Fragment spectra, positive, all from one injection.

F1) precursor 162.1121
- mass=102.0905, height=100 = C5H12NO+ (C2H4O2 lost)
- mass=103.0374, height=77 = C4H7O3+ (C3H9N lost)
- mass=117.0580, height=4
- mass=162.1106, height=68 = precursor
Annotation: The ion is C7H16NO3+. Elutes at 17 s.

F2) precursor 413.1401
- mass=136.0606, height=100
- mass=137.0637, height=7
- mass=162.0404, height=84
- mass=163.0399, height=4
- mass=281.0974, height=30 = C10H13N6O4+ (C5H8O4 lost)
Annotation: [M+H]+ of C15H20N6O8. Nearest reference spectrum N6-Threonylcarbamoyladenosine, n1(C2OC(CO)C(O)C2O)cnc2c(NC(=O)NC(C(=O)O)C(C)O)ncnc21; the fit is partial, so an isomer is as likely. (Nucleosides, nucleotides, and analogues > Purine nucleosides). Elutes at 141 s.

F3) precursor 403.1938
- mass=95.0481, height=28 = C6H7O+
- mass=95.0852, height=9 = C7H11+
- mass=99.0443, height=8 = C5H7O2+
- mass=105.0717, height=9
- mass=107.0843, height=15 = C8H11+
- mass=109.1012, height=33 = C8H13+
- mass=113.0208, height=12
- mass=119.0827, height=10
- mass=123.1132, height=12
- mass=131.0854, height=19 = C10H11+
- mass=133.1019, height=100 = C10H13+
- mass=134.1029, height=11
- mass=139.1098, height=17 = C9H15O+
- mass=141.0196, height=15
- mass=147.1164, height=10 = C11H15+
- mass=149.0926, height=10
- mass=150.1346, height=9
- mass=151.1123, height=21 = C10H15O+
- mass=153.0899, height=39 = C9H13O2+
- mass=154.0955, height=8
- mass=163.0783, height=7
- mass=163.1498, height=8
- mass=173.1316, height=67 = C13H17+
- mass=191.1449, height=57
- mass=192.1467, height=8
- mass=209.1221, height=19
- mass=209.1538, height=48 = C13H21O2+ (C6H10O7 lost)
- mass=227.1237, height=13
Annotation: The ion is C19H31O9+. Elutes at 142 s.

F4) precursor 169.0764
- mass=115.0546, height=20 = C9H7+ (C2H2N2 lost)
- mass=117.0559, height=3
- mass=125.0628, height=2
- mass=133.0510, height=2
- mass=140.0204, height=3
- mass=140.0579, height=2
- mass=142.0650, height=3 = C10H8N+ (HCN lost)
- mass=149.0671, height=2
- mass=169.0753, height=100 = precursor
Annotation: Likely formula C11H8N2 ([M+H]+, ion C11H9N2+). Elutes at 157 s.
Candidates for C11H8N2 [M+H]+, with the chance of each: Norharman, c1ccc2c(c1)[nH]c1cnccc12 (30%); Carboline, c1ccc2c(c1)[nH]c1ncccc12 (10%); c1ccc2c3c[nH]ccc-3nc2c1 (3%); not listed (57%)

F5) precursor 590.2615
- mass=126.0544, height=24 = C6H8NO2+
- mass=138.0545, height=100 = C7H8NO2+
- mass=139.0585, height=8
- mass=144.0654, height=31 = C6H10NO3+
- mass=168.0654, height=40 = C8H10NO3+
- mass=186.0758, height=44 = C8H12NO4+
- mass=204.0863, height=59 = C8H14NO5+
- mass=205.0898, height=5
- mass=271.2048, height=5
Annotation: The ion is C27H44NO11S+. Class: Steroids and steroid derivatives. Elutes at 201 s.

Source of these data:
Source given for the study: animalia
Instrument: maXis
Preparation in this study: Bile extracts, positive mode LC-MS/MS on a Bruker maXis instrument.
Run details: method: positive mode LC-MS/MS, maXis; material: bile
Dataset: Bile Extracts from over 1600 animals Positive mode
